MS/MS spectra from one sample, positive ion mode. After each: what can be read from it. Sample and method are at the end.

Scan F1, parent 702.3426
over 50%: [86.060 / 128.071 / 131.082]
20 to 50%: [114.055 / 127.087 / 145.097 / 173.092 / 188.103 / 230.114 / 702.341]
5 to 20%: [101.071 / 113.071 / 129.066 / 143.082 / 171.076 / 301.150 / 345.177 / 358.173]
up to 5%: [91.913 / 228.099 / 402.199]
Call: C28H48N9O12+; most likely C28H47N9O12 as [M+H]+. No structure assigned. Class: Carboxylic acids and derivatives. Confidence 0.95. It comes off at 2.0 min.
Peak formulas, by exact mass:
- 86.060: C4H8NO+
- 101.071: C4H9N2O+
- 113.071: C5H9N2O+
- 114.055: C5H8NO2+
- 127.087: C6H11N2O+
- 128.071: C6H10NO2+
- 129.066: C5H9N2O2+
- 131.082: C5H11N2O2+
- 143.082: C6H11N2O2+
- 145.097: C6H13N2O2+
- 171.076: C7H11N2O3+
- 173.092: C7H13N2O3+
- 188.103: C7H14N3O3+
- 230.114: C9H16N3O4+
- 345.177: C14H25N4O6+
- 702.341: C28H48N9O12+ precursor
Possible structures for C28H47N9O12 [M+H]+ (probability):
- CC(=O)N(O)CCCC1NC(=O)CNC(=O)CNC(=O)C(C)NC(=O)C(CCCN(O)C(C)=O)NC(=O)C(CCCN(O)C(C)=O)NC1=O (in silico) (15%)
- CC(=O)N(O)CCCC1N=C(O)CN=C(O)C(C)N=C(O)CN=C(O)C(CCCN(O)C(C)=O)N=C(O)C(CCCN(O)C(C)=O)N=C1O (5%)
- other (80%)

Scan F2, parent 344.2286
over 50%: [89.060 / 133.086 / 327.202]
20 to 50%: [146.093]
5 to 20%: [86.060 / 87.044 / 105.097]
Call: C14H30O8, seen as [M+NH4]+; assigned to heptaethylene glycol, OCCOCCOCCOCCOCCOCCOCCO. Confidence 0.92. It comes off at 2.1 min.
Peak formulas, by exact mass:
- 87.044: C4H7O2+
- 89.060: C4H9O2+ (piece *CCOCCO)
- 327.202: C14H31O8+ (loss of NH3)
Possible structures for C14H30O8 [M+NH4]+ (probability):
- heptaethylene glycol, OCCOCCOCCOCCOCCOCCOCCO (92%)
- other (8%)

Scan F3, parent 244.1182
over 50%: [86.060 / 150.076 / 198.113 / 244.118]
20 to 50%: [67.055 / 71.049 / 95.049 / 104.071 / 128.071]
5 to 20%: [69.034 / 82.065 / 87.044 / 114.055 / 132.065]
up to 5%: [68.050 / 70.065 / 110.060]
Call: Composition C11H18NO5+; not identified further. Confidence 0.99. It comes off at 0.6 min.
Peak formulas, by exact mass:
- 67.055: C5H7+ (loss of C6H11NO5)
- 68.050: C4H6N+ (loss of C7H12O5)
- 69.034: C4H5O+ (loss of C7H13NO4)
- 70.065: C4H8N+ (loss of C7H10O5)
- 71.049: C4H7O+ (loss of C7H11NO4)
- 82.065: C5H8N+ (loss of C6H10O5)
- 86.060: C4H8NO+ (loss of C7H10O4)
- 87.044: C4H7O2+ (loss of C7H11NO3)
- 95.049: C6H7O+ (loss of C5H11NO4)
- 104.071: C4H10NO2+ (loss of C7H8O3)
- 110.060: C6H8NO+ (loss of C5H10O4)
- 114.055: C5H8NO2+ (loss of C6H10O3)
- 128.071: C6H10NO2+ (loss of C5H8O3)
- 132.065: C5H10NO3+ (loss of C6H8O2)
- 150.076: C5H12NO4+ (loss of C6H6O)
- 198.113: C10H16NO3+ (loss of CH2O2)
- 244.118: C11H18NO5+ precursor

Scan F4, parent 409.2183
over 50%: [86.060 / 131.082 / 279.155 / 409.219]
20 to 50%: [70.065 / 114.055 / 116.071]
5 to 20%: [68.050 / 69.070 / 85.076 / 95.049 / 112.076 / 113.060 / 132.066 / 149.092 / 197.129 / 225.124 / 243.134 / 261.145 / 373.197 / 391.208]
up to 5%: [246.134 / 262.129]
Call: C17H33N2O9+; most likely C17H32N2O9 as [M+H]+. No structure assigned. Confidence 0.82. It comes off at 0.5 min.
Peak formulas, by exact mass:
- 68.050: C4H6N+
- 69.070: C5H9+
- 70.065: C4H8N+
- 85.076: C4H9N2+
- 86.060: C4H8NO+
- 95.049: C6H7O+
- 112.076: C6H10NO+
- 113.060: C6H9O2+
- 114.055: C5H8NO2+
- 116.071: C5H10NO2+
- 131.082: C5H11N2O2+
- 132.066: C5H10NO3+
- 149.092: C5H13N2O3+
- 197.129: C10H17N2O2+
- 243.134: C11H19N2O4+ (loss of C6H14O5)
- 246.134: C11H20NO5+ (loss of C6H13NO4)
- 261.145: C11H21N2O5+ (loss of C6H12O4)
- 262.129: C11H20NO6+ (loss of C6H13NO3)
- 279.155: C11H23N2O6+ (loss of C6H10O3)
- 373.197: C17H29N2O7+ (loss of 2 H2O)
- 391.208: C17H31N2O8+ (loss of H2O)
- 409.219: C17H33N2O9+ precursor

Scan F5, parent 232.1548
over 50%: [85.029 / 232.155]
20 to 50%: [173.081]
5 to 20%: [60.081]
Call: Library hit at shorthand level: CAR 4:0 | C11H22NO4 | [M]+. Class: acylcarnitine. It comes off at 0.6 min.
Peak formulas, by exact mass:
- 60.081: C3H10N+ (loss of C8H12O4)
- 85.029: C4H5O2+ (loss of C7H17NO2)
- 173.081: C8H13O4+ (loss of C3H9N)
- 232.155: C11H22NO4+ precursor

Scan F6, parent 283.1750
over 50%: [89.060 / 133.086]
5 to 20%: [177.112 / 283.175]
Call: C12H26O7, seen as [M+H]+. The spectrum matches Hexaethylene glycol, OCCOCCOCCOCCOCCOCCO (MSI level 2). It comes off at 1.7 min.
Peak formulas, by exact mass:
- 89.060: C4H9O2+ (piece *CCOCCO)
- 283.175: C12H27O7+ precursor

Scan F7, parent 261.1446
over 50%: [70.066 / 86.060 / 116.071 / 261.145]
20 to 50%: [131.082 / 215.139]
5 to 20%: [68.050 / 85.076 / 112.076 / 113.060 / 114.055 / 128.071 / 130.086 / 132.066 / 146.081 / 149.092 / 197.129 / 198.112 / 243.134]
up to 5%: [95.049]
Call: Composition C11H21N2O5+; not identified further. Class: Carboxylic acids and derivatives. Confidence 1.00. It comes off at 0.5 min.
Peak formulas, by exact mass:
- 68.050: C4H6N+ (loss of C7H15NO5)
- 70.066: C4H8N+ (loss of C7H13NO5)
- 85.076: C4H9N2+ (loss of C7H12O5)
- 86.060: C4H8NO+ (loss of C7H13NO4)
- 95.049: C6H7O+ (loss of C5H14N2O4)
- 112.076: C6H10NO+ (loss of C5H11NO4)
- 113.060: C6H9O2+ (loss of C5H12N2O3)
- 114.055: C5H8NO2+ (loss of C6H13NO3)
- 116.071: C5H10NO2+ (loss of C6H11NO3)
- 128.071: C6H10NO2+ (loss of C5H11NO3)
- 130.086: C6H12NO2+ (loss of C5H9NO3)
- 131.082: C5H11N2O2+ (loss of C6H10O3)
- 132.066: C5H10NO3+ (loss of C6H11NO2)
- 146.081: C6H12NO3+ (loss of C5H9NO2)
- 149.092: C5H13N2O3+ (loss of C6H8O2)
- 197.129: C10H17N2O2+ (loss of CH2O2 + H2O)
- 198.112: C10H16NO3+ (loss of CH5NO2)
- 215.139: C10H19N2O3+ (loss of CH2O2)
- 243.134: C11H19N2O4+ (loss of H2O)
- 261.145: C11H21N2O5+ precursor

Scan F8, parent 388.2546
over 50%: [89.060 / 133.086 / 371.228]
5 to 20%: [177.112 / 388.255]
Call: C16H34O9, seen as [M+NH4]+; assigned to Octaethylene glycol, OCCOCCOCCOCCOCCOCCOCCOCCO. Class: Organooxygen compounds. Confidence 0.92. It comes off at 2.4 min.
Peak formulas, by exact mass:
- 89.060: C4H9O2+ (piece *CCOCCO)
- 371.228: C16H35O9+ (loss of NH3)
- 388.255: C16H38NO9+ precursor
Possible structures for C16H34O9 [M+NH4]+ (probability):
- Octaethylene glycol, OCCOCCOCCOCCOCCOCCOCCOCCO (92%)
- other (8%)

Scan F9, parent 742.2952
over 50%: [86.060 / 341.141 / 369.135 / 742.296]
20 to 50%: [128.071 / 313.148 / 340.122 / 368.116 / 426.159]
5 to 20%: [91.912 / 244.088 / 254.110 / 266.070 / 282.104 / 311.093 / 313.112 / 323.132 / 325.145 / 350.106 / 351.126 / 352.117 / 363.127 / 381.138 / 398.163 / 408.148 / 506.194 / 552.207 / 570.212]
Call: Not annotated. It comes off at 1.4 min.

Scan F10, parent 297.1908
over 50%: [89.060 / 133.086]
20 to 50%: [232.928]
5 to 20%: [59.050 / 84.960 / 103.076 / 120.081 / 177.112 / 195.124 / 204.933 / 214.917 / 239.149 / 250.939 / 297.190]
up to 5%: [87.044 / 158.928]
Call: C13H29O7+; most likely C13H28O7 as [M+H]+. No structure assigned. Confidence 0.99. It comes off at 2.2 min.
Peak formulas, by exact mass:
- 59.050: C3H7O+
- 87.044: C4H7O2+
- 89.060: C4H9O2+
- 103.076: C5H11O2+ (loss of C8H18O5)
- 195.124: C8H19O5+ (loss of C5H10O2)
- 239.149: C10H23O6+ (loss of C3H6O)
- 297.190: C13H29O7+ precursor
Possible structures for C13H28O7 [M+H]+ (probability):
- OCCCOCCOCCOCCOCCOCCO (14%)
- hexaethylene glycol monomethyl ether, COCCOCCOCCOCCOCCOCCO (12%)
- CC(CO)OCCOCCOCCOCCOCCO (in silico) (8%)
- CC(O)COCCOCCOCCOCCOCCO (7%)
- other (59%)

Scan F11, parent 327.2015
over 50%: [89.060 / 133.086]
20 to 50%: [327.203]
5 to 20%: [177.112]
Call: Composition C14H31O8+; not identified further. Class: Organooxygen compounds. Confidence 1.00. It comes off at 2.0 min.
Peak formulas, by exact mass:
- 89.060: C4H9O2+
- 327.203: C14H31O8+ precursor

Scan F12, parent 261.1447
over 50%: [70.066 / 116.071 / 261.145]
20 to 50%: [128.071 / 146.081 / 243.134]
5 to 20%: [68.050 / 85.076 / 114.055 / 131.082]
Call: Composition C11H21N2O5+; not identified further. Class: Carboxylic acids and derivatives. Confidence 1.00. It comes off at 2.0 min.
Peak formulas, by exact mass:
- 68.050: C4H6N+ (loss of C7H15NO5)
- 70.066: C4H8N+ (loss of C7H13NO5)
- 85.076: C4H9N2+ (loss of C7H12O5)
- 114.055: C5H8NO2+ (loss of C6H13NO3)
- 116.071: C5H10NO2+ (loss of C6H11NO3)
- 128.071: C6H10NO2+ (loss of C5H11NO3)
- 131.082: C5H11N2O2+ (loss of C6H10O3)
- 146.081: C6H12NO3+ (loss of C5H9NO2)
- 243.134: C11H19N2O4+ (loss of H2O)
- 261.145: C11H21N2O5+ precursor

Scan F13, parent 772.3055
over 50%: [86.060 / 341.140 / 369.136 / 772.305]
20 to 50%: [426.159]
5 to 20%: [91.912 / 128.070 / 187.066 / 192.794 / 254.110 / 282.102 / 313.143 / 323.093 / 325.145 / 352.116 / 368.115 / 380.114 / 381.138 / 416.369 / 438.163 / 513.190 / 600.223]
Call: Unknown. It comes off at 1.3 min.

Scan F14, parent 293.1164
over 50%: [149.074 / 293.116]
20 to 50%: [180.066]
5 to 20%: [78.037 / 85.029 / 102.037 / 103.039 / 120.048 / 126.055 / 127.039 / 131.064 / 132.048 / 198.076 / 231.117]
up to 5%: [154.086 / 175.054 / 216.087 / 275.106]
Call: Composition C11H21N2O5S+; not identified further. Confidence 0.91. It comes off at 2.4 min.
Peak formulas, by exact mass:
- 78.037: C2H8NS+
- 85.029: C4H5O2+
- 102.037: C4H8NS+ (loss of C7H13NO5)
- 103.039: C4H7O3+ (loss of C7H14N2O2S)
- 120.048: C4H10NOS+ (loss of C7H11NO4)
- 126.055: C6H8NO2+ (loss of C5H13NO3S)
- 127.039: C6H7O3+ (loss of C5H14N2O2S)
- 131.064: C5H11N2S+ (loss of C6H10O5)
- 132.048: C5H10NOS+ (loss of C6H11NO4)
- 149.074: C5H13N2OS+ (loss of C6H8O4)
- 154.086: C8H12NO2+ (loss of C3H9NO3S)
- 175.054: C6H11N2O2S+ (loss of C5H10O3)
- 180.066: C9H10NO3+ (loss of C2H11NO2S)
- 198.076: C9H12NO4+ (loss of C2H9NOS)
- 216.087: C9H14NO5+ (loss of C2H7NS)
- 231.117: C10H19N2O2S+ (loss of CH2O3)
- 275.106: C11H19N2O4S+ (loss of H2O)
- 293.116: C11H21N2O5S+ precursor

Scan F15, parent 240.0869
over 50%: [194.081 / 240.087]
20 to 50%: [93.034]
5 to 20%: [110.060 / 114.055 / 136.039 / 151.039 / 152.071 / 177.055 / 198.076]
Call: C11H14NO5+; most likely C11H13NO5 as [M+H]+. No structure assigned. Confidence 0.96. It comes off at 0.7 min.
Peak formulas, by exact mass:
- 93.034: C6H5O+ (loss of C5H9NO4)
- 110.060: C6H8NO+ (loss of C5H6O4)
- 114.055: C5H8NO2+ (loss of C6H6O3)
- 136.039: C7H6NO2+ (loss of C4H8O3)
- 151.039: C8H7O3+ (loss of C3H7NO2)
- 152.071: C8H10NO2+ (loss of C3H4O3)
- 177.055: C10H9O3+ (loss of CH5NO2)
- 194.081: C10H12NO3+ (loss of CH2O2)
- 198.076: C9H12NO4+ (loss of C2H2O)
- 240.087: C11H14NO5+ precursor
Possible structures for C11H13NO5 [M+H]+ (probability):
- Cc1cc(O)c(C2CCC(C(=O)O)N2)c(=O)o1 (in silico) (15%)
- CC(=NC(C)C(=O)O)c1c(O)oc(C)cc1=O (in silico) (3%)
- other (82%)

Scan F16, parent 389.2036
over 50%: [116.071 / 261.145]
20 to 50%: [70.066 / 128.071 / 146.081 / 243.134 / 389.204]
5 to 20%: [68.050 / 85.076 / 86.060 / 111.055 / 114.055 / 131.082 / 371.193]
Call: Composition C16H29N4O7+; not identified further. Class: Carboxylic acids and derivatives. Confidence 0.95. It comes off at 2.0 min.
Peak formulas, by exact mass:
- 68.050: C4H6N+
- 70.066: C4H8N+
- 85.076: C4H9N2+
- 86.060: C4H8NO+
- 111.055: C5H7N2O+
- 114.055: C5H8NO2+
- 116.071: C5H10NO2+
- 128.071: C6H10NO2+
- 131.082: C5H11N2O2+
- 146.081: C6H12NO3+
- 243.134: C11H19N2O4+ (loss of C5H10N2O3)
- 261.145: C11H21N2O5+ (loss of C5H8N2O2)
- 371.193: C16H27N4O6+ (loss of H2O)
- 389.204: C16H29N4O7+ precursor

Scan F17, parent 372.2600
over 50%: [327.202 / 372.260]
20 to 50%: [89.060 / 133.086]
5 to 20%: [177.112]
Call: C16H38NO8+; most likely C16H34O8 as [M+NH4]+. No structure assigned. Class: Organooxygen compounds. Confidence 0.94. It comes off at 2.1 min.
Peak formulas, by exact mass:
- 89.060: C4H9O2+
- 327.202: C14H31O8+ (loss of C2H7N)
- 372.260: C16H38NO8+ precursor
Possible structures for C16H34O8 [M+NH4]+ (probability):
- CCOCCOCCOCCOCCOCCOCCOCCO (20%)
- other (80%)

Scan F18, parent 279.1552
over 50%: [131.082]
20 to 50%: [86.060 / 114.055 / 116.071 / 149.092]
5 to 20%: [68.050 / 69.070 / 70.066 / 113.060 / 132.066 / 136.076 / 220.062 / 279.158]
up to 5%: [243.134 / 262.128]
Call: Composition C11H23N2O6+; not identified further. Class: Carboxylic acids and derivatives. Confidence 0.99. It comes off at 0.5 min.
Peak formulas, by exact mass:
- 68.050: C4H6N+
- 69.070: C5H9+
- 70.066: C4H8N+
- 86.060: C4H8NO+ (loss of C7H15NO5)
- 113.060: C6H9O2+ (loss of C5H14N2O4)
- 114.055: C5H8NO2+ (loss of C6H15NO4)
- 116.071: C5H10NO2+ (loss of C6H13NO4)
- 131.082: C5H11N2O2+ (loss of C6H12O4)
- 132.066: C5H10NO3+ (loss of C6H13NO3)
- 136.076: C8H10NO+ (loss of C3H13NO5)
- 149.092: C5H13N2O3+ (loss of C6H10O3)
- 243.134: C11H19N2O4+ (loss of 2 H2O)
- 262.128: C11H20NO6+ (loss of NH3)
- 279.158: C11H23N2O6+ precursor

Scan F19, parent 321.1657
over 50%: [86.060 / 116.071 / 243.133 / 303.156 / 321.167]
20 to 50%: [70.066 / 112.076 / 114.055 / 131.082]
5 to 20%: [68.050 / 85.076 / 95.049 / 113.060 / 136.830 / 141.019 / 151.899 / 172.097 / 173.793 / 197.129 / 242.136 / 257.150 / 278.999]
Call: C13H25N2O7+; most likely C13H24N2O7 as [M+H]+. No structure assigned. Class: Carboxylic acids and derivatives. Confidence 0.98. It comes off at 0.7 min.
Peak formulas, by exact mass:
- 68.050: C4H6N+
- 70.066: C4H8N+
- 85.076: C4H9N2+
- 86.060: C4H8NO+
- 95.049: C6H7O+
- 112.076: C6H10NO+
- 113.060: C6H9O2+
- 114.055: C5H8NO2+
- 116.071: C5H10NO2+
- 131.082: C5H11N2O2+ (loss of C8H14O5)
- 141.019: C6H5O4+ (loss of C7H20N2O3)
- 172.097: C8H14NO3+ (loss of C5H11NO4)
- 197.129: C10H17N2O2+ (loss of C3H8O5)
- 243.133: C11H19N2O4+ (loss of C2H6O3)
- 257.150: C12H21N2O4+ (loss of CH2O2 + H2O)
- 303.156: C13H23N2O6+ (loss of H2O)
- 321.167: C13H25N2O7+ precursor

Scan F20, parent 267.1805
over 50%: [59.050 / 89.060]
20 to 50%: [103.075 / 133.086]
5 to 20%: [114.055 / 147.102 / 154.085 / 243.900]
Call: C12H27O6+; most likely C12H26O6 as [M+H]+. No structure assigned. Class: Organooxygen compounds. Confidence 0.98. It comes off at 2.3 min.
Peak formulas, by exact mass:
- 59.050: C3H7O+
- 89.060: C4H9O2+ (loss of C8H18O4)
- 103.075: C5H11O2+ (loss of C7H16O4)
- 147.102: C7H15O3+ (loss of C5H12O3)
Possible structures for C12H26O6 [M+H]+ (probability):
- CC(O)COCCOCCOCCOCC(C)O (8%)
- CC(CO)OCCOCCOCCOC(C)CO (5%)
- OCCCOCCOCCOCCOCCCO (5%)
- CC(CO)OCC(C)OCCOCCOCCO (in silico) (4%)
- CC(O)COC(C)COCCOCCOCCO (in silico) (3%)
- other (75%)

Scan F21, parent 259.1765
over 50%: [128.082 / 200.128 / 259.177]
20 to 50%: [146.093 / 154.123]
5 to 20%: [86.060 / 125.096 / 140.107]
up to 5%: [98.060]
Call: C11H23N4O3+; most likely C11H22N4O3 as [M+H]+. No structure assigned. Class: Carboxylic acids and derivatives. Confidence 0.95. It comes off at 1.9 min.
Peak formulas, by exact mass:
- 86.060: C4H8NO+ (loss of C7H15N3O2)
- 98.060: C5H8NO+ (loss of C6H15N3O2)
- 125.096: C8H13O+ (loss of C3H10N4O2)
- 128.082: C5H10N3O+ (loss of C6H13NO2)
- 140.107: C8H14NO+ (loss of C3H9N3O2)
- 146.093: C5H12N3O2+ (loss of C6H11NO)
- 154.123: C9H16NO+ (loss of C2H7N3O2)
- 200.128: C10H18NO3+ (loss of CH5N3)
- 259.177: C11H23N4O3+ precursor
Possible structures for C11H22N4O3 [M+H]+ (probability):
- CC(C)CC(NC(=O)CCCN=C(N)N)C(=O)O (in silico) (20%)
- other (80%)

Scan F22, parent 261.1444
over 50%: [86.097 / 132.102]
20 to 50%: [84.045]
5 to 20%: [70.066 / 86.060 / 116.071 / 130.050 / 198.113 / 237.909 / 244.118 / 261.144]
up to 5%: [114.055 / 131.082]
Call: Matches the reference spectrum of gamma-Glutamylleucine. Formula C11H20N2O5, ion [M+H]+, structure C(N)(CCC(=O)NC(CC(C)C)C(=O)O)C(=O)O. Isomers are not excluded. Class: Organic acids and derivatives > Carboxylic acids and derivatives. It comes off at 1.2 min.
Peak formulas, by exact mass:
- 84.045: C4H6NO+ (loss of C7H15NO4)
- 86.060: C4H8NO+ (loss of C7H13NO4)
- 86.097: C5H12N+ (loss of C6H9NO5)
- 130.050: C5H8NO3+ (loss of C6H13NO2)
- 132.102: C6H14NO2+ (loss of C5H7NO3)
- 198.113: C10H16NO3+ (loss of CH5NO2)
- 244.118: C11H18NO5+ (loss of NH3)
- 261.144: C11H21N2O5+ precursor

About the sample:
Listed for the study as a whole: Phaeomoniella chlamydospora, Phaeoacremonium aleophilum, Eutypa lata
MS platform: Q Exactive
Material: fungal culture extract
Dataset: Fungal Siderophores
